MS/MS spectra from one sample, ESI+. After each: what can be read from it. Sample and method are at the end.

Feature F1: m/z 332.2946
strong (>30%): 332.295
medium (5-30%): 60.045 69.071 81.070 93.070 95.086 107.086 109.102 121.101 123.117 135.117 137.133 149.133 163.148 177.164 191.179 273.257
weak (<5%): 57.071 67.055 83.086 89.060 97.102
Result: Composition C22H38NO+; not identified further. Confidence 1.00. Eluted at 10.0 min.
Assigned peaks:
- m/z 332.295 C22H38NO+ (precursor)
- m/z 191.179 C14H23+
- m/z 177.164 C13H21+
- m/z 163.148 C12H19+
- m/z 149.133 C11H17+
- m/z 137.133 C10H17+
- m/z 135.117 C10H15+
- m/z 123.117 C9H15+
- m/z 109.102 C8H13+
- m/z 107.086 C8H11+
- m/z 97.102 C7H13+
- m/z 95.086 C7H11+
- m/z 93.070 C7H9+
- m/z 83.086 C6H11+
- m/z 81.070 C6H9+
- m/z 69.071 C5H9+
- m/z 67.055 C5H7+
- m/z 60.045 C2H6NO+
- m/z 57.071 C4H9+

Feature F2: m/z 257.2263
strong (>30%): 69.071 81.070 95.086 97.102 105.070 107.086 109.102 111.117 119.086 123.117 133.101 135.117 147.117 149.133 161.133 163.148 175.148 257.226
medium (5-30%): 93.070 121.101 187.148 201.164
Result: Composition C19H29+; not identified further. Confidence 0.99. Eluted at 10.2 min.
Assigned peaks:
- m/z 257.226 C19H29+ (precursor)
- m/z 201.164 C15H21+ loss of C4H8
- m/z 187.148 C14H19+ loss of C5H10
- m/z 175.148 C13H19+ loss of C6H10
- m/z 163.148 C12H19+ loss of C7H10
- m/z 161.133 C12H17+ loss of C7H12
- m/z 149.133 C11H17+
- m/z 147.117 C11H15+
- m/z 135.117 C10H15+
- m/z 123.117 C9H15+
- m/z 119.086 C9H11+
- m/z 111.117 C8H15+
- m/z 109.102 C8H13+
- m/z 107.086 C8H11+
- m/z 105.070 C8H9+
- m/z 97.102 C7H13+
- m/z 95.086 C7H11+
- m/z 93.070 C7H9+
- m/z 81.070 C6H9+
- m/z 69.071 C5H9+

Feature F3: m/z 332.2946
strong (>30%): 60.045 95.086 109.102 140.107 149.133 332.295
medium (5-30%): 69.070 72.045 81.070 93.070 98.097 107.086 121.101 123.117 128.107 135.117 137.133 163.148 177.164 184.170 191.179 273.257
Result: Composition C22H38NO+; not identified further. Confidence 1.00. Eluted at 10.2 min.
Assigned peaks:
- m/z 332.295 C22H38NO+ (precursor)
- m/z 273.257 C20H33+ loss of C2H5NO
- m/z 191.179 C14H23+
- m/z 184.170 C11H22NO+
- m/z 177.164 C13H21+
- m/z 163.148 C12H19+
- m/z 149.133 C11H17+
- m/z 140.107 C8H14NO+
- m/z 137.133 C10H17+
- m/z 135.117 C10H15+
- m/z 128.107 C7H14NO+
- m/z 123.117 C9H15+
- m/z 109.102 C8H13+
- m/z 107.086 C8H11+
- m/z 98.097 C6H12N+
- m/z 95.086 C7H11+
- m/z 93.070 C7H9+
- m/z 81.070 C6H9+
- m/z 72.045 C3H6NO+
- m/z 69.070 C5H9+
- m/z 60.045 C2H6NO+

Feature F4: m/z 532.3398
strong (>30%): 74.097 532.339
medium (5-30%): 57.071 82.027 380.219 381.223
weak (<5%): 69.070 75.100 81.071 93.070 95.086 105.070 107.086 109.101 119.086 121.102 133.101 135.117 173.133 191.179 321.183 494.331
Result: Composition C32H47NNaO4+; not identified further. Another ion of the same compound would help confirm this. Confidence 0.93. Eluted at 10.0 min.
Assigned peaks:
- m/z 532.339 C32H47NNaO4+ (precursor)
- m/z 380.219 C22H31NNaO3+
- m/z 321.183 C20H26NaO2+
- m/z 135.117 C10H15+
- m/z 109.101 C8H13+
- m/z 107.086 C8H11+
- m/z 95.086 C7H11+
- m/z 93.070 C7H9+
- m/z 82.027 C2H5NNaO+
- m/z 81.071 C6H9+
- m/z 74.097 C4H12N+
- m/z 57.071 C4H9+

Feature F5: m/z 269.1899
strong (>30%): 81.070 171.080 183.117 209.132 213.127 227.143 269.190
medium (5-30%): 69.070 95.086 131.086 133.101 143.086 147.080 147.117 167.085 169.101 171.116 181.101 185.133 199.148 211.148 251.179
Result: Composition C19H25O+; not identified further. May be an in-source fragment. Confidence 0.99. Eluted at 9.9 min.
Assigned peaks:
- m/z 269.190 C19H25O+ (precursor)
- m/z 251.179 C19H23+ loss of H2O
- m/z 227.143 C16H19O+ loss of C3H6
- m/z 213.127 C15H17O+ loss of C4H8
- m/z 211.148 C16H19+ loss of C3H6O
- m/z 209.132 C16H17+ loss of C3H8O
- m/z 199.148 C15H19+ loss of C4H6O
- m/z 185.133 C14H17+ loss of C5H8O
- m/z 183.117 C14H15+ loss of C5H10O
- m/z 181.101 C14H13+ loss of C5H12O
- m/z 171.116 C13H15+ loss of C6H10O
- m/z 171.080 C12H11O+ loss of C7H14
- m/z 169.101 C13H13+
- m/z 167.085 C13H11+
- m/z 147.117 C11H15+
- m/z 147.080 C10H11O+
- m/z 143.086 C11H11+
- m/z 131.086 C10H11+
- m/z 95.086 C7H11+
- m/z 81.070 C6H9+
- m/z 69.070 C5H9+

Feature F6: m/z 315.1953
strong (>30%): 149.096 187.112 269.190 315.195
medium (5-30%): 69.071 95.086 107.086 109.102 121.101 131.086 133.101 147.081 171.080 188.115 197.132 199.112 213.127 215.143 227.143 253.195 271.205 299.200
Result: Composition C20H27O3+; not identified further. Likely class: Prenol lipids. Confidence 1.00. Eluted at 10.0 min.
Assigned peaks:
- m/z 315.195 C20H27O3+ (precursor)
- m/z 271.205 C19H27O+ loss of CO2
- m/z 269.190 C19H25O+ loss of CH2O2
- m/z 253.195 C19H25+ loss of CH2O3
- m/z 227.143 C16H19O+ loss of C4H8O2
- m/z 215.143 C15H19O+
- m/z 213.127 C15H17O+
- m/z 199.112 C14H15O+
- m/z 197.132 C15H17+
- m/z 187.112 C13H15O+
- m/z 171.080 C12H11O+
- m/z 149.096 C10H13O+
- m/z 147.081 C10H11O+
- m/z 131.086 C10H11+
- m/z 109.102 C8H13+
- m/z 107.086 C8H11+
- m/z 95.086 C7H11+
- m/z 69.071 C5H9+

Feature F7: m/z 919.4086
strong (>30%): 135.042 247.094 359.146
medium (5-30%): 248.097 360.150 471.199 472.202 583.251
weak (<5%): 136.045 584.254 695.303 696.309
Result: No confident match or formula. Eluted at 10.3 min.

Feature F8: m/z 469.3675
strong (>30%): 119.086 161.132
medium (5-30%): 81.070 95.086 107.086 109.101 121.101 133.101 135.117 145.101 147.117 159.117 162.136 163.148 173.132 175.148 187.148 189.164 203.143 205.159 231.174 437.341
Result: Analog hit: Alisol B 23-acetate | CC(=O)OC(CC(C)C1=C2CC(O)C3C4(C)CCC(=O)C(C)(C)C4CCC3(C)C2(C)CC1)C1OC1(C)C | [M+H-H2O]+ | delta -27.9949 | -CO. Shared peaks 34, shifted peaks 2. Ion formula C31H49O3+. Treat the relationship as a lead only. Eluted at 10.2 min.
Assigned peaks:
- m/z 437.341 C30H45O2+ loss of CH4O
- m/z 231.174 C16H23O+
- m/z 205.159 C14H21O+
- m/z 203.143 C14H19O+
- m/z 189.164 C14H21+
- m/z 187.148 C14H19+
- m/z 175.148 C13H19+
- m/z 173.132 C13H17+
- m/z 161.132 C12H17+
- m/z 159.117 C12H15+
- m/z 147.117 C11H15+
- m/z 145.101 C11H13+
- m/z 135.117 C10H15+
- m/z 119.086 C9H11+
- m/z 109.101 C8H13+
- m/z 107.086 C8H11+
- m/z 95.086 C7H11+
- m/z 81.070 C6H9+

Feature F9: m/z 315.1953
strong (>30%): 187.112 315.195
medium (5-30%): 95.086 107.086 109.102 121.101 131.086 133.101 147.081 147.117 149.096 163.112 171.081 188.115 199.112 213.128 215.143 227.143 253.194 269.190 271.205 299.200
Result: Composition C20H27O3+; not identified further. Likely class: Prenol lipids. Confidence 1.00. Eluted at 10.2 min.
Assigned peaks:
- m/z 315.195 C20H27O3+ (precursor)
- m/z 271.205 C19H27O+ loss of CO2
- m/z 269.190 C19H25O+ loss of CH2O2
- m/z 227.143 C16H19O+ loss of C4H8O2
- m/z 215.143 C15H19O+
- m/z 213.128 C15H17O+
- m/z 199.112 C14H15O+
- m/z 187.112 C13H15O+
- m/z 171.081 C12H11O+
- m/z 163.112 C11H15O+
- m/z 149.096 C10H13O+
- m/z 147.117 C11H15+
- m/z 147.081 C10H11O+
- m/z 131.086 C10H11+
- m/z 109.102 C8H13+
- m/z 107.086 C8H11+
- m/z 95.086 C7H11+

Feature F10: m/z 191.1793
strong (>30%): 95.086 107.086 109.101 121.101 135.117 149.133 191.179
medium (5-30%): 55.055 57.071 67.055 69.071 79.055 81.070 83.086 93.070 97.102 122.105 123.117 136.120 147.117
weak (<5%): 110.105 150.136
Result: Composition C14H23+; not identified further. Confidence 1.00. Eluted at 10.3 min.
Assigned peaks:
- m/z 191.179 C14H23+ (precursor)
- m/z 149.133 C11H17+ loss of C3H6
- m/z 147.117 C11H15+ loss of C3H8
- m/z 135.117 C10H15+ loss of C4H8
- m/z 123.117 C9H15+ loss of C5H8
- m/z 109.101 C8H13+ loss of C6H10
- m/z 107.086 C8H11+ loss of C6H12
- m/z 97.102 C7H13+ loss of C7H10
- m/z 95.086 C7H11+ loss of C7H12
- m/z 93.070 C7H9+ loss of C7H14
- m/z 83.086 C6H11+
- m/z 81.070 C6H9+
- m/z 79.055 C6H7+
- m/z 69.071 C5H9+
- m/z 67.055 C5H7+
- m/z 57.071 C4H9+
- m/z 55.055 C4H7+

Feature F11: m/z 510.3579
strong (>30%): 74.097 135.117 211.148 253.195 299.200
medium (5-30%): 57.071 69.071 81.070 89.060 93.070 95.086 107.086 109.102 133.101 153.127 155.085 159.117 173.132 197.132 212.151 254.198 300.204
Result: Composition C32H48NO4+; not identified further. Confidence 0.94. Eluted at 10.0 min.
Assigned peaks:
- m/z 299.200 C20H27O2+
- m/z 253.195 C19H25+
- m/z 211.148 C16H19+
- m/z 197.132 C15H17+
- m/z 173.132 C13H17+
- m/z 159.117 C12H15+
- m/z 155.085 C12H11+
- m/z 153.127 C10H17O+
- m/z 135.117 C10H15+
- m/z 109.102 C8H13+
- m/z 107.086 C8H11+
- m/z 95.086 C7H11+
- m/z 93.070 C7H9+
- m/z 81.070 C6H9+
- m/z 69.071 C5H9+
- m/z 57.071 C4H9+

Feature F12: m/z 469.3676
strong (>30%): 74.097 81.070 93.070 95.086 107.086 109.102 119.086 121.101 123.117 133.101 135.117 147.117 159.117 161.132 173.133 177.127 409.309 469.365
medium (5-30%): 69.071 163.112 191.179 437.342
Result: Composition C31H49O3+; not identified further. Confidence 1.00. Eluted at 10.1 min.
Assigned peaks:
- m/z 469.365 C31H49O3+ (precursor)
- m/z 437.342 C30H45O2+ loss of CH4O
- m/z 191.179 C14H23+
- m/z 177.127 C12H17O+
- m/z 173.133 C13H17+
- m/z 163.112 C11H15O+
- m/z 161.132 C12H17+
- m/z 159.117 C12H15+
- m/z 147.117 C11H15+
- m/z 135.117 C10H15+
- m/z 123.117 C9H15+
- m/z 119.086 C9H11+
- m/z 109.102 C8H13+
- m/z 107.086 C8H11+
- m/z 95.086 C7H11+
- m/z 93.070 C7H9+
- m/z 81.070 C6H9+
- m/z 69.071 C5H9+

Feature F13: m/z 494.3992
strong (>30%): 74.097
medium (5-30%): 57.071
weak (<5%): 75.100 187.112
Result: Ion formula probably C33H52NO2+. Confidence 0.59. Eluted at 10.3 min.
Assigned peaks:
- m/z 74.097 C4H12N+
- m/z 57.071 C4H9+

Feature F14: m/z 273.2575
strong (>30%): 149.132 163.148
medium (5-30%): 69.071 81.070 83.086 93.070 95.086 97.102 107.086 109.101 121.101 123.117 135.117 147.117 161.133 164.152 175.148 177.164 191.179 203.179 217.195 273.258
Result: Composition C20H33+; not identified further. Confidence 1.00. Eluted at 10.2 min.
Assigned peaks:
- m/z 273.258 C20H33+ (precursor)
- m/z 217.195 C16H25+ loss of C4H8
- m/z 203.179 C15H23+ loss of C5H10
- m/z 191.179 C14H23+ loss of C6H10
- m/z 177.164 C13H21+ loss of C7H12
- m/z 175.148 C13H19+ loss of C7H14
- m/z 163.148 C12H19+
- m/z 161.133 C12H17+
- m/z 149.132 C11H17+
- m/z 147.117 C11H15+
- m/z 135.117 C10H15+
- m/z 123.117 C9H15+
- m/z 109.101 C8H13+
- m/z 107.086 C8H11+
- m/z 97.102 C7H13+
- m/z 95.086 C7H11+
- m/z 93.070 C7H9+
- m/z 83.086 C6H11+
- m/z 81.070 C6H9+
- m/z 69.071 C5H9+

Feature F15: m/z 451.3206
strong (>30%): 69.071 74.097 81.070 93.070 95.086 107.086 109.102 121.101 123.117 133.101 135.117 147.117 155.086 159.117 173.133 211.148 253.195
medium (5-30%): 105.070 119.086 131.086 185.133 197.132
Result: Composition C30H43O3+; not identified further. Confidence 1.00. Eluted at 10.0 min.
Assigned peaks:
- m/z 253.195 C19H25+
- m/z 211.148 C16H19+
- m/z 197.132 C15H17+
- m/z 185.133 C14H17+
- m/z 173.133 C13H17+
- m/z 159.117 C12H15+
- m/z 155.086 C12H11+
- m/z 147.117 C11H15+
- m/z 135.117 C10H15+
- m/z 131.086 C10H11+
- m/z 123.117 C9H15+
- m/z 119.086 C9H11+
- m/z 109.102 C8H13+
- m/z 107.086 C8H11+
- m/z 105.070 C8H9+
- m/z 95.086 C7H11+
- m/z 93.070 C7H9+
- m/z 81.070 C6H9+
- m/z 69.071 C5H9+

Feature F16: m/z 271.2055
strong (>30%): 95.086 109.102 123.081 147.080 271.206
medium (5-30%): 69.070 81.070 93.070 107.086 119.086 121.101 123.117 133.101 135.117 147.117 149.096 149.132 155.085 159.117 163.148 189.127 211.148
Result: Composition C19H27O+; not identified further. May be an in-source fragment. Confidence 1.00. Eluted at 10.0 min.
Assigned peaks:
- m/z 271.206 C19H27O+ (precursor)
- m/z 211.148 C16H19+ loss of C3H8O
- m/z 189.127 C13H17O+ loss of C6H10
- m/z 163.148 C12H19+
- m/z 159.117 C12H15+
- m/z 155.085 C12H11+
- m/z 149.132 C11H17+
- m/z 149.096 C10H13O+
- m/z 147.117 C11H15+
- m/z 147.080 C10H11O+
- m/z 135.117 C10H15+
- m/z 123.117 C9H15+
- m/z 123.081 C8H11O+
- m/z 119.086 C9H11+
- m/z 109.102 C8H13+
- m/z 107.086 C8H11+
- m/z 95.086 C7H11+
- m/z 93.070 C7H9+
- m/z 81.070 C6H9+
- m/z 69.070 C5H9+

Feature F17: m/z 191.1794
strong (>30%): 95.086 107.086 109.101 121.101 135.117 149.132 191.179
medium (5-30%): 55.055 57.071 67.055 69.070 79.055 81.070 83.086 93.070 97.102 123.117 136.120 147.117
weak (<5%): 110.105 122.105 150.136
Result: Composition C14H23+; not identified further. Confidence 1.00. Eluted at 10.2 min.
Assigned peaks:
- m/z 191.179 C14H23+ (precursor)
- m/z 149.132 C11H17+ loss of C3H6
- m/z 147.117 C11H15+ loss of C3H8
- m/z 135.117 C10H15+ loss of C4H8
- m/z 123.117 C9H15+ loss of C5H8
- m/z 109.101 C8H13+ loss of C6H10
- m/z 107.086 C8H11+ loss of C6H12
- m/z 97.102 C7H13+ loss of C7H10
- m/z 95.086 C7H11+ loss of C7H12
- m/z 93.070 C7H9+ loss of C7H14
- m/z 83.086 C6H11+
- m/z 81.070 C6H9+
- m/z 79.055 C6H7+
- m/z 69.070 C5H9+
- m/z 67.055 C5H7+
- m/z 57.071 C4H9+
- m/z 55.055 C4H7+

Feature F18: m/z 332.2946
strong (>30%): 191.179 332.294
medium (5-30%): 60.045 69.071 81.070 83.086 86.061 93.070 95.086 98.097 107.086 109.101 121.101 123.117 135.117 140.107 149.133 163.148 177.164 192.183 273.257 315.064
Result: Composition C22H38NO+; not identified further. Confidence 1.00. Eluted at 10.1 min.
Assigned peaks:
- m/z 332.294 C22H38NO+ (precursor)
- m/z 273.257 C20H33+ loss of C2H5NO
- m/z 191.179 C14H23+
- m/z 177.164 C13H21+
- m/z 163.148 C12H19+
- m/z 149.133 C11H17+
- m/z 140.107 C8H14NO+
- m/z 135.117 C10H15+
- m/z 123.117 C9H15+
- m/z 109.101 C8H13+
- m/z 107.086 C8H11+
- m/z 98.097 C6H12N+
- m/z 95.086 C7H11+
- m/z 93.070 C7H9+
- m/z 86.061 C4H8NO+
- m/z 83.086 C6H11+
- m/z 81.070 C6H9+
- m/z 69.071 C5H9+
- m/z 60.045 C2H6NO+

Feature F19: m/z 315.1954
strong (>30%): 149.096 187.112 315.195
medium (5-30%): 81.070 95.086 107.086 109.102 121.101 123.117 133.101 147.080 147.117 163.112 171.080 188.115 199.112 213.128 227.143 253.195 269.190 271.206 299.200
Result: Composition C20H27O3+; not identified further. Likely class: Prenol lipids. Confidence 1.00. Eluted at 10.1 min.
Assigned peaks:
- m/z 315.195 C20H27O3+ (precursor)
- m/z 271.206 C19H27O+ loss of CO2
- m/z 269.190 C19H25O+ loss of CH2O2
- m/z 253.195 C19H25+ loss of CH2O3
- m/z 227.143 C16H19O+ loss of C4H8O2
- m/z 213.128 C15H17O+
- m/z 199.112 C14H15O+
- m/z 187.112 C13H15O+
- m/z 171.080 C12H11O+
- m/z 163.112 C11H15O+
- m/z 149.096 C10H13O+
- m/z 147.117 C11H15+
- m/z 147.080 C10H11O+
- m/z 123.117 C9H15+
- m/z 109.102 C8H13+
- m/z 107.086 C8H11+
- m/z 95.086 C7H11+
- m/z 81.070 C6H9+

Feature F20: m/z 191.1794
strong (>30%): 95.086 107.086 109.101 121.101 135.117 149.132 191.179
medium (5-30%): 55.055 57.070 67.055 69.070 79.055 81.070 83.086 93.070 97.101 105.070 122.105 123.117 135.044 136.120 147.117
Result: Composition C14H23+; not identified further. Confidence 1.00. Eluted at 10.0 min.
Assigned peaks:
- m/z 191.179 C14H23+ (precursor)
- m/z 149.132 C11H17+ loss of C3H6
- m/z 147.117 C11H15+ loss of C3H8
- m/z 135.117 C10H15+ loss of C4H8
- m/z 123.117 C9H15+ loss of C5H8
- m/z 109.101 C8H13+ loss of C6H10
- m/z 107.086 C8H11+ loss of C6H12
- m/z 105.070 C8H9+ loss of C6H14
- m/z 97.101 C7H13+ loss of C7H10
- m/z 95.086 C7H11+ loss of C7H12
- m/z 93.070 C7H9+ loss of C7H14
- m/z 83.086 C6H11+
- m/z 81.070 C6H9+
- m/z 79.055 C6H7+
- m/z 69.070 C5H9+
- m/z 67.055 C5H7+
- m/z 57.070 C4H9+
- m/z 55.055 C4H7+

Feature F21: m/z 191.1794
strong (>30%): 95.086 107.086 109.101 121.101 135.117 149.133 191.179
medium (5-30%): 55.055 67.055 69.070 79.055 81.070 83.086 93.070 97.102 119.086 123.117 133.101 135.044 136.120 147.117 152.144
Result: Composition C14H23+; not identified further. Confidence 1.00. Eluted at 9.9 min.
Assigned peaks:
- m/z 191.179 C14H23+ (precursor)
- m/z 149.133 C11H17+ loss of C3H6
- m/z 147.117 C11H15+ loss of C3H8
- m/z 135.117 C10H15+ loss of C4H8
- m/z 123.117 C9H15+ loss of C5H8
- m/z 119.086 C9H11+ loss of C5H12
- m/z 109.101 C8H13+ loss of C6H10
- m/z 107.086 C8H11+ loss of C6H12
- m/z 97.102 C7H13+ loss of C7H10
- m/z 95.086 C7H11+ loss of C7H12
- m/z 93.070 C7H9+ loss of C7H14
- m/z 83.086 C6H11+
- m/z 81.070 C6H9+
- m/z 79.055 C6H7+
- m/z 69.070 C5H9+
- m/z 67.055 C5H7+
- m/z 55.055 C4H7+

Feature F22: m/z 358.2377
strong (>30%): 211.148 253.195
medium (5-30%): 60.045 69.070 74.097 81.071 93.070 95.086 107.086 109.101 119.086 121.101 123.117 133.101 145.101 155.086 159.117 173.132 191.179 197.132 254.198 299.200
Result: Composition C22H32NO3+; not identified further. Likely class: Prenol lipids. Confidence 0.99. Eluted at 9.9 min.
Assigned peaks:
- m/z 299.200 C20H27O2+ loss of C2H5NO
- m/z 253.195 C19H25+
- m/z 211.148 C16H19+
- m/z 197.132 C15H17+
- m/z 191.179 C14H23+
- m/z 173.132 C13H17+
- m/z 159.117 C12H15+
- m/z 155.086 C12H11+
- m/z 145.101 C11H13+
- m/z 123.117 C9H15+
- m/z 119.086 C9H11+
- m/z 109.101 C8H13+
- m/z 107.086 C8H11+
- m/z 95.086 C7H11+
- m/z 93.070 C7H9+
- m/z 81.071 C6H9+
- m/z 74.097 C4H12N+
- m/z 69.070 C5H9+
- m/z 60.045 C2H6NO+

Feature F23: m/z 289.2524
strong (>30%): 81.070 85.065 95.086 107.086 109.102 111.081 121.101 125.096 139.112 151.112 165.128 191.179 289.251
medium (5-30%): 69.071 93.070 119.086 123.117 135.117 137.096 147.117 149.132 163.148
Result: Composition C20H33O+; not identified further. Confidence 1.00. Eluted at 10.2 min.
Assigned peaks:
- m/z 289.251 C20H33O+ (precursor)
- m/z 191.179 C14H23+ loss of C6H10O
- m/z 165.128 C11H17O+
- m/z 163.148 C12H19+
- m/z 151.112 C10H15O+
- m/z 149.132 C11H17+
- m/z 147.117 C11H15+
- m/z 139.112 C9H15O+
- m/z 137.096 C9H13O+
- m/z 135.117 C10H15+
- m/z 125.096 C8H13O+
- m/z 123.117 C9H15+
- m/z 119.086 C9H11+
- m/z 111.081 C7H11O+
- m/z 109.102 C8H13+
- m/z 107.086 C8H11+
- m/z 95.086 C7H11+
- m/z 93.070 C7H9+
- m/z 85.065 C5H9O+
- m/z 81.070 C6H9+
- m/z 69.071 C5H9+

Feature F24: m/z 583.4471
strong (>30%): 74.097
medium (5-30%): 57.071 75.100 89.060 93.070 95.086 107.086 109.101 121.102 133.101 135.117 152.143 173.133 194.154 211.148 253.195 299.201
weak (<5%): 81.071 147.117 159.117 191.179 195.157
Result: Composition C36H59N2O4+; not identified further. Another ion of the same compound would help confirm this. Confidence 0.91. Eluted at 9.9 min.
Assigned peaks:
- m/z 299.201 C20H27O2+
- m/z 253.195 C19H25+
- m/z 211.148 C16H19+
- m/z 194.154 C12H20NO+
- m/z 173.133 C13H17+
- m/z 159.117 C12H15+
- m/z 152.143 C10H18N+
- m/z 135.117 C10H15+
- m/z 109.101 C8H13+
- m/z 107.086 C8H11+
- m/z 95.086 C7H11+
- m/z 93.070 C7H9+
- m/z 81.071 C6H9+
- m/z 74.097 C4H12N+
- m/z 57.071 C4H9+

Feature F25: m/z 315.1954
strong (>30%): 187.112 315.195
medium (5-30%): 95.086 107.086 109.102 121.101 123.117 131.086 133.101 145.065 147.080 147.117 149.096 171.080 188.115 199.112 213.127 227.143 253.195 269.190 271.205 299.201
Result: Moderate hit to 1,4a-dimethyl-9-oxo-7-propan-2-yl-3,4,10,10a-tetrahydro-2H-phenanthrene-1-carboxylic acid, c1cc2c(cc1C(C)C)C(=O)CC1C(C)(C(=O)O)CCCC21C; C20H26O3 as [M+H]+. The formula is firmer than the structure. Compound class: Lipids and lipid-like molecules > Prenol lipids. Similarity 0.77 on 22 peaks. Eluted at 9.9 min.
Assigned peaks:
- m/z 315.195 C20H27O3+ (precursor)
- m/z 271.205 C19H27O+ loss of CO2
- m/z 269.190 C19H25O+ loss of CH2O2
- m/z 227.143 C16H19O+ loss of C4H8O2
- m/z 213.127 C15H17O+
- m/z 199.112 C14H15O+
- m/z 187.112 C13H15O+
- m/z 171.080 C12H11O+
- m/z 149.096 C10H13O+
- m/z 147.117 C11H15+
- m/z 147.080 C10H11O+
- m/z 145.065 C10H9O+
- m/z 131.086 C10H11+
- m/z 109.102 C8H13+
- m/z 107.086 C8H11+

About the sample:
Source given for the study: environmental samples
Instrument: Q Exactive HF
Preparation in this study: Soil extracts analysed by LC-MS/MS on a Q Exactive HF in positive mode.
Material: forest soil
Setting: forest
Method: positive mode LC-MS/MS, Q Exactive HF
Title: Tuebingen Forest Soil Meta-Metabolome
Tags: Soil, Meta-Metabolome
